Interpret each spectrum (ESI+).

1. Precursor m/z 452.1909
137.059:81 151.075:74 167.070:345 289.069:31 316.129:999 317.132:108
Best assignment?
Not annotated. Eluted at 7.8 min.

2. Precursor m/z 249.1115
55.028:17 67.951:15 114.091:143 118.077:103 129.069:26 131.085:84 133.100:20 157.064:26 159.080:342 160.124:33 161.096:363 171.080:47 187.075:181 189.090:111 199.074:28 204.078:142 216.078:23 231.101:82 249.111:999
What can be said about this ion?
Composition C14H17O4+; not identified further. (p = 1.00). Eluted at 7.8 min.
Annotated peaks: 249.111 = C14H17O4+ precursor; 231.101 = C14H15O3+ loss of H2O; 204.078 = C12H12O3+•; 189.090 = C12H13O2+ loss of C2H4O2; 187.075 = C12H11O2+ loss of C2H6O2; 171.080 = C12H11O+ loss of C2H6O3; 161.096 = C11H13O+ loss of C3H4O3; 159.080 = C11H11O+ loss of C3H6O3; 157.064 = C11H9O+ loss of C3H8O3; 133.100 = C10H13+ loss of C4H4O4; 131.085 = C10H11+ loss of C4H6O4; 129.069 = C10H9+ loss of C4H8O4; 118.077 = C9H10+•

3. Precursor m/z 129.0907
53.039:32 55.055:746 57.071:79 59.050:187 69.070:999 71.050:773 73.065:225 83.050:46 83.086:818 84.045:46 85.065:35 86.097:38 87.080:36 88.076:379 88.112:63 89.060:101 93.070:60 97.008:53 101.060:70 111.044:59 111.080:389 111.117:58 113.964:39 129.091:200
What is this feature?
C7H13O2+; most likely C7H12O2 as [M+H]+. No structure assigned. (p = 0.91). Eluted at 7.8 min.
Annotated peaks: 129.091 = C7H13O2+ precursor; 111.080 = C7H11O+ loss of H2O; 101.060 = C5H9O2+ loss of C2H4; 93.070 = C7H9+ loss of 2 H2O; 83.086 = C6H11+ loss of CH2O2; 83.050 = C5H7O+ loss of C2H6O; 73.065 = C4H9O+ loss of C3H4O; 71.050 = C4H7O+ loss of C3H6O; 69.070 = C5H9+ loss of C2H4O2; 59.050 = C3H7O+ loss of C4H6O; 57.071 = C4H9+ loss of C3H4O2; 55.055 = C4H7+ loss of C3H6O2

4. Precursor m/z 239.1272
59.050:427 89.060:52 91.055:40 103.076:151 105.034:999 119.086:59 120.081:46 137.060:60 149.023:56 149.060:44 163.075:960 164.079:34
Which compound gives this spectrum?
C13H19O4+; most likely C13H18O4 as [M+H]+. No structure assigned. (p = 0.99). Eluted at 7.8 min.
Possible structures for C13H18O4 [M+H]+ (probability): 2-[2-(2-methoxyethoxy)ethoxy]-1-phenylethanone, COCCOCCOCC(=O)c1ccccc1: 0.14; 1-(2-hydroxypropoxy)propan-2-yl benzoate, CC(O)COCC(C)OC(=O)c1ccccc1: 0.09; not listed: 0.77
Annotated peaks: 163.075 = C10H11O2+ loss of C3H8O2; 149.060 = C9H9O2+ loss of C4H10O2; 137.060 = C8H9O2+ loss of C5H10O2; 119.086 = C9H11+ loss of C4H8O4; 105.034 = C7H5O+ loss of C6H14O3; 103.076 = C5H11O2+ loss of C8H8O2; 91.055 = C7H7+ loss of C6H12O4; 89.060 = C4H9O2+ loss of C9H10O2; 59.050 = C3H7O+ loss of C10H12O3

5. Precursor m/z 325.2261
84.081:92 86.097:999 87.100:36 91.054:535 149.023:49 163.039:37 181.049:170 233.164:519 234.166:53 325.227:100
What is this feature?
Composition C21H29N2O+; not identified further. Class: Carboxylic acids and derivatives. (p = 1.00). Eluted at 7.9 min.
Annotated peaks: 325.227 = C21H29N2O+ precursor; 233.164 = C14H21N2O+ loss of C7H8; 91.054 = C7H7+; 86.097 = C5H12N+; 84.081 = C5H10N+

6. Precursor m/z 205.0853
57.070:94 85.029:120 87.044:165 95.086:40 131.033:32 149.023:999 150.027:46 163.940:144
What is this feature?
Composition C12H13O3+; not identified further. (p = 1.00). Eluted at 8.0 min.
Annotated peaks: 149.023 = C8H5O3+ loss of C4H8; 87.044 = C4H7O2+ loss of C8H6O; 85.029 = C4H5O2+ loss of C8H8O; 57.070 = C4H9+ loss of C8H4O3

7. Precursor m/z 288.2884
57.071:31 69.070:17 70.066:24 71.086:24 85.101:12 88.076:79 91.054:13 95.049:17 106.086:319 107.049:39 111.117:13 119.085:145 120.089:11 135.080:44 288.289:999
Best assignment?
Composition C17H38NO2+; not identified further. (p = 0.95). Eluted at 8.0 min.
Annotated peaks: 288.289 = C17H38NO2+ precursor; 111.117 = C8H15+ loss of C9H23NO2; 106.086 = C4H12NO2+ loss of C13H26; 88.076 = C4H10NO+; 71.086 = C5H11+; 70.066 = C4H8N+; 69.070 = C5H9+; 57.071 = C4H9+

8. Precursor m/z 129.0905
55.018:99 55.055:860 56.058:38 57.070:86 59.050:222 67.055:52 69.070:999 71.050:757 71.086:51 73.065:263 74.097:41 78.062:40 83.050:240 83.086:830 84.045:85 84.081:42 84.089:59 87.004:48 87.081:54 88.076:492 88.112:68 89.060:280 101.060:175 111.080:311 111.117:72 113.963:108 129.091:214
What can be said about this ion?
C7H13O2+; most likely C7H12O2 as [M+H]+. No structure assigned. (p = 0.91). Eluted at 8.0 min.
Annotated peaks: 129.091 = C7H13O2+ precursor; 111.080 = C7H11O+ loss of H2O; 101.060 = C5H9O2+ loss of C2H4; 87.081 = C5H11O+ loss of C2H2O; 83.086 = C6H11+ loss of CH2O2; 83.050 = C5H7O+ loss of C2H6O; 73.065 = C4H9O+ loss of C3H4O; 71.086 = C5H11+ loss of C2H2O2; 71.050 = C4H7O+ loss of C3H6O; 69.070 = C5H9+ loss of C2H4O2; 67.055 = C5H7+ loss of C2H6O2; 59.050 = C3H7O+ loss of C4H6O; 57.070 = C4H9+ loss of C3H4O2; 55.055 = C4H7+ loss of C3H6O2; 55.018 = C3H3O+ loss of C4H10O

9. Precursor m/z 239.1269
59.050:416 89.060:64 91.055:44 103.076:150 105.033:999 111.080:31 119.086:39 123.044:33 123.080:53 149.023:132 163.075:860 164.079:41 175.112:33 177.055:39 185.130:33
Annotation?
C13H19O4+; most likely C13H18O4 as [M+H]+. No structure assigned. (p = 0.99). Eluted at 8.0 min.
Possible structures for C13H18O4 [M+H]+ (probability): 2-[2-(2-methoxyethoxy)ethoxy]-1-phenylethanone, COCCOCCOCC(=O)c1ccccc1: 0.14; 1-(2-hydroxypropoxy)propan-2-yl benzoate, CC(O)COCC(C)OC(=O)c1ccccc1: 0.09; not listed: 0.77
Annotated peaks: 163.075 = C10H11O2+ loss of C3H8O2; 123.080 = C8H11O+ loss of C5H8O3; 105.033 = C7H5O+ loss of C6H14O3; 103.076 = C5H11O2+ loss of C8H8O2; 91.055 = C7H7+ loss of C6H12O4; 89.060 = C4H9O2+ loss of C9H10O2; 59.050 = C3H7O+ loss of C10H12O3

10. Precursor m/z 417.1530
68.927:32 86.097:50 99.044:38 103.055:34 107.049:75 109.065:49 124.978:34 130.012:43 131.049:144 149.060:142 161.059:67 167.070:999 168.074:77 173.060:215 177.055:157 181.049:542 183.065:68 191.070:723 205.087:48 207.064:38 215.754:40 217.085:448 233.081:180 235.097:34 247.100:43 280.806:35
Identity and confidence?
Composition C22H25O8+; not identified further. Class: Furanoid lignans. (p = 0.95). Eluted at 8.1 min.
Annotated peaks: 233.081 = C13H13O4+ loss of C9H12O4; 217.085 = C13H13O3+; 205.087 = C12H13O3+; 191.070 = C11H11O3+; 183.065 = C9H11O4+; 181.049 = C9H9O4+; 177.055 = C10H9O3+; 173.060 = C11H9O2+; 167.070 = C9H11O3+; 161.059 = C10H9O2+; 149.060 = C9H9O2+; 131.049 = C9H7O+; 109.065 = C7H9O+; 107.049 = C7H7O+

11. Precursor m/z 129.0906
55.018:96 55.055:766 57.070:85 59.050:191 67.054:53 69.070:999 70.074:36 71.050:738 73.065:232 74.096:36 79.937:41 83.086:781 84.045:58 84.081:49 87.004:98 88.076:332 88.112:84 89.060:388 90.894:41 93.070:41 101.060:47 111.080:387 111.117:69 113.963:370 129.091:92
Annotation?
C7H13O2+; most likely C7H12O2 as [M+H]+. No structure assigned. (p = 0.98). Eluted at 8.2 min.
Annotated peaks: 129.091 = C7H13O2+ precursor; 111.080 = C7H11O+ loss of H2O; 101.060 = C5H9O2+ loss of C2H4; 93.070 = C7H9+ loss of 2 H2O; 83.086 = C6H11+ loss of CH2O2; 73.065 = C4H9O+ loss of C3H4O; 71.050 = C4H7O+ loss of C3H6O; 69.070 = C5H9+ loss of C2H4O2; 67.054 = C5H7+ loss of C2H6O2; 59.050 = C3H7O+ loss of C4H6O; 57.070 = C4H9+ loss of C3H4O2; 55.055 = C4H7+ loss of C3H6O2; 55.018 = C3H3O+ loss of C4H10O

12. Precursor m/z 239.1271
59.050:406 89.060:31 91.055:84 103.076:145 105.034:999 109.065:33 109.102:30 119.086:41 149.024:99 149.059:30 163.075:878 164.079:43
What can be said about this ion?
C13H19O4+; most likely C13H18O4 as [M+H]+. No structure assigned. (p = 0.98). Eluted at 8.2 min.
Possible structures for C13H18O4 [M+H]+ (probability): 2-[2-(2-methoxyethoxy)ethoxy]-1-phenylethanone, COCCOCCOCC(=O)c1ccccc1: 0.14; 1-(2-hydroxypropoxy)propan-2-yl benzoate, CC(O)COCC(C)OC(=O)c1ccccc1: 0.09; not listed: 0.77
Annotated peaks: 163.075 = C10H11O2+ loss of C3H8O2; 119.086 = C9H11+ loss of C4H8O4; 105.034 = C7H5O+ loss of C6H14O3; 103.076 = C5H11O2+ loss of C8H8O2; 91.055 = C7H7+ loss of C6H12O4; 59.050 = C3H7O+ loss of C10H12O3

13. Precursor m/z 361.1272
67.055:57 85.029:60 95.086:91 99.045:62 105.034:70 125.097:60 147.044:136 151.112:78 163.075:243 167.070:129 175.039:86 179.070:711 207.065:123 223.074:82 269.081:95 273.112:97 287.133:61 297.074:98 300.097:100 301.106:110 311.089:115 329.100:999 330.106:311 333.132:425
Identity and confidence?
C19H21O7+; most likely C19H20O7 as [M+H]+. No structure assigned. (p = 0.89). Eluted at 8.3 min.
Annotated peaks: 333.132 = C18H21O6+ loss of CO; 329.100 = C18H17O6+ loss of CH4O; 311.089 = C18H15O5+ loss of CH6O2; 301.106 = C17H17O5+ loss of C2H4O2; 300.097 = C17H16O5+•; 297.074 = C17H13O5+ loss of C2H8O2; 273.112 = C16H17O4+ loss of C3H4O3; 269.081 = C16H13O4+ loss of C3H8O3; 223.074 = C15H11O2+ loss of C4H10O5; 207.065 = C11H11O4+ loss of C8H10O3; 179.070 = C10H11O3+ loss of C9H10O4; 175.039 = C10H7O3+ loss of C9H14O4; 167.070 = C9H11O3+ loss of C10H10O4; 163.075 = C10H11O2+ loss of C9H10O5; 151.112 = C10H15O+; 147.044 = C9H7O2+; 125.097 = C8H13O+; 105.034 = C7H5O+; 99.045 = C5H7O2+; 95.086 = C7H11+; 85.029 = C4H5O2+; 67.055 = C5H7+

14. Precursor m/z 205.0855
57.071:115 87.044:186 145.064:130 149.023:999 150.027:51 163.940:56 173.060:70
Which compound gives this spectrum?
Composition C12H13O3+; not identified further. (p = 1.00). Eluted at 8.3 min.
Annotated peaks: 173.060 = C11H9O2+ loss of CH4O; 149.023 = C8H5O3+ loss of C4H8; 145.064 = C10H9O+ loss of C2H4O2; 87.044 = C4H7O2+ loss of C8H6O; 57.071 = C4H9+ loss of C8H4O3

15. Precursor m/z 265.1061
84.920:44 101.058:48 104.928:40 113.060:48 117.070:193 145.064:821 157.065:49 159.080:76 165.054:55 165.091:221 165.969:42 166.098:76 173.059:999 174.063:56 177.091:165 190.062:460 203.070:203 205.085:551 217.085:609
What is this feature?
Composition C14H17O5+; not identified further. (p = 0.99). Eluted at 8.3 min.
Annotated peaks: 217.085 = C13H13O3+ loss of CH4O2; 205.085 = C12H13O3+ loss of C2H4O2; 203.070 = C12H11O3+ loss of C2H6O2; 190.062 = C11H10O3+•; 177.091 = C11H13O2+ loss of C3H4O3; 173.059 = C11H9O2+ loss of C3H8O3; 165.091 = C10H13O2+ loss of C4H4O3; 165.054 = C9H9O3+ loss of C5H8O2; 159.080 = C11H11O+ loss of C3H6O4; 157.065 = C11H9O+ loss of C3H8O4; 145.064 = C10H9O+ loss of C4H8O4; 117.070 = C9H9+ loss of C5H8O5; 113.060 = C6H9O2+ loss of C8H8O3

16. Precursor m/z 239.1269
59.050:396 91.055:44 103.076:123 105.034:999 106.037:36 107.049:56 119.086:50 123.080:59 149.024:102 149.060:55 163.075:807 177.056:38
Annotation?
C13H19O4+; most likely C13H18O4 as [M+H]+. No structure assigned. (p = 0.98). Eluted at 8.4 min.
Possible structures for C13H18O4 [M+H]+ (probability): 2-[2-(2-methoxyethoxy)ethoxy]-1-phenylethanone, COCCOCCOCC(=O)c1ccccc1: 0.14; 1-(2-hydroxypropoxy)propan-2-yl benzoate, CC(O)COCC(C)OC(=O)c1ccccc1: 0.09; not listed: 0.77
Annotated peaks: 163.075 = C10H11O2+ loss of C3H8O2; 149.060 = C9H9O2+ loss of C4H10O2; 123.080 = C8H11O+ loss of C5H8O3; 119.086 = C9H11+ loss of C4H8O4; 107.049 = C7H7O+ loss of C6H12O3; 105.034 = C7H5O+ loss of C6H14O3; 103.076 = C5H11O2+ loss of C8H8O2; 91.055 = C7H7+ loss of C6H12O4; 59.050 = C3H7O+ loss of C10H12O3

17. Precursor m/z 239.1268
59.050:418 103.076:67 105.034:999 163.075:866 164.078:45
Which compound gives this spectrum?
C13H19O4+; most likely C13H18O4 as [M+H]+. No structure assigned. (p = 0.99). Eluted at 8.6 min.
Possible structures for C13H18O4 [M+H]+ (probability): 2-[2-(2-methoxyethoxy)ethoxy]-1-phenylethanone, COCCOCCOCC(=O)c1ccccc1: 0.14; 1-(2-hydroxypropoxy)propan-2-yl benzoate, CC(O)COCC(C)OC(=O)c1ccccc1: 0.09; not listed: 0.77
Annotated peaks: 163.075 = C10H11O2+ loss of C3H8O2; 105.034 = C7H5O+ loss of C6H14O3; 103.076 = C5H11O2+ loss of C8H8O2; 59.050 = C3H7O+ loss of C10H12O3

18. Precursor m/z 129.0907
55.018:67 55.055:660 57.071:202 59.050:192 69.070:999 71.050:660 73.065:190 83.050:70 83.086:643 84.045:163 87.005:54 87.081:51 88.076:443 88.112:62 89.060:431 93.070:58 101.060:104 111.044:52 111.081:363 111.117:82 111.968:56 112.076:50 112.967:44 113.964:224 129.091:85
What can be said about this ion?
C7H13O2+; most likely C7H12O2 as [M+H]+. No structure assigned. (p = 0.90). Eluted at 8.6 min.
Annotated peaks: 129.091 = C7H13O2+ precursor; 111.081 = C7H11O+ loss of H2O; 101.060 = C5H9O2+ loss of C2H4; 93.070 = C7H9+ loss of 2 H2O; 87.081 = C5H11O+ loss of C2H2O; 83.086 = C6H11+ loss of CH2O2; 83.050 = C5H7O+ loss of C2H6O; 73.065 = C4H9O+ loss of C3H4O; 71.050 = C4H7O+ loss of C3H6O; 69.070 = C5H9+ loss of C2H4O2; 59.050 = C3H7O+ loss of C4H6O; 57.071 = C4H9+ loss of C3H4O2; 55.055 = C4H7+ loss of C3H6O2; 55.018 = C3H3O+ loss of C4H10O

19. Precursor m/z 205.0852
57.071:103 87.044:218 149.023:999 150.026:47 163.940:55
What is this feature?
Composition C12H13O3+; not identified further. (p = 1.00). Eluted at 8.6 min.
Annotated peaks: 149.023 = C8H5O3+ loss of C4H8; 87.044 = C4H7O2+ loss of C8H6O; 57.071 = C4H9+ loss of C8H4O3

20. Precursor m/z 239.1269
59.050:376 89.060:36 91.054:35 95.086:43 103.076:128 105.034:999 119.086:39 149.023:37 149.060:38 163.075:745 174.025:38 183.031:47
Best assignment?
C13H19O4+; most likely C13H18O4 as [M+H]+. No structure assigned. (p = 0.98). Eluted at 8.7 min.
Possible structures for C13H18O4 [M+H]+ (probability): 2-[2-(2-methoxyethoxy)ethoxy]-1-phenylethanone, COCCOCCOCC(=O)c1ccccc1: 0.14; 1-(2-hydroxypropoxy)propan-2-yl benzoate, CC(O)COCC(C)OC(=O)c1ccccc1: 0.09; not listed: 0.77
Annotated peaks: 163.075 = C10H11O2+ loss of C3H8O2; 105.034 = C7H5O+ loss of C6H14O3; 103.076 = C5H11O2+ loss of C8H8O2; 95.086 = C7H11+ loss of C6H8O4; 59.050 = C3H7O+ loss of C10H12O3

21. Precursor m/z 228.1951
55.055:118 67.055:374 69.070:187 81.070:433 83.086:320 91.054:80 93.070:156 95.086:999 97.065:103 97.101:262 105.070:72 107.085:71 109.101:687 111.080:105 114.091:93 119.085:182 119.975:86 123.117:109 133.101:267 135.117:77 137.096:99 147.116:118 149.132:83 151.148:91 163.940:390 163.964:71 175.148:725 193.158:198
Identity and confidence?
Composition C13H26NO2+; not identified further. Class: Fatty Acyls. (p = 1.00). Eluted at 8.7 min.
Annotated peaks: 193.158 = C13H21O+ loss of H2O + NH3; 175.148 = C13H19+ loss of 2 H2O + NH3; 151.148 = C11H19+ loss of C2H7NO2; 149.132 = C11H17+ loss of C2H9NO2; 147.116 = C11H15+ loss of C2H11NO2; 135.117 = C10H15+ loss of C3H11NO2; 133.101 = C10H13+ loss of C3H13NO2; 123.117 = C9H15+ loss of C4H11NO2; 119.085 = C9H11+ loss of C4H15NO2; 114.091 = C6H12NO+ loss of C7H14O; 111.080 = C7H11O+ loss of C6H15NO; 109.101 = C8H13+ loss of C5H13NO2; 107.085 = C8H11+ loss of C5H15NO2; 105.070 = C8H9+ loss of C5H17NO2; 97.101 = C7H13+ loss of C6H13NO2; 97.065 = C6H9O+ loss of C7H17NO; 95.086 = C7H11+ loss of C6H15NO2; 93.070 = C7H9+ loss of C6H17NO2; 91.054 = C7H7+ loss of C6H19NO2; 83.086 = C6H11+ loss of C7H15NO2; 81.070 = C6H9+ loss of C7H17NO2; 69.070 = C5H9+ loss of C8H17NO2; 67.055 = C5H7+ loss of C8H19NO2; 55.055 = C4H7+ loss of C9H19NO2

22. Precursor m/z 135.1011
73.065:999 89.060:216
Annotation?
Composition C6H15O3+; not identified further. Class: Organooxygen compounds. (p = 1.00). Eluted at 8.9 min.
Annotated peaks: 89.060 = C4H9O2+ loss of C2H6O; 73.065 = C4H9O+ loss of C2H6O2

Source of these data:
Listed for the study as a whole: Bacteria, Fungi
Mass spectrometer: Q Exactive Plus
Material: building material coupon swab
Setting: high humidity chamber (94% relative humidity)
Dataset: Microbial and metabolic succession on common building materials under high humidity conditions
Tags: metabolomics, built environment
Accession: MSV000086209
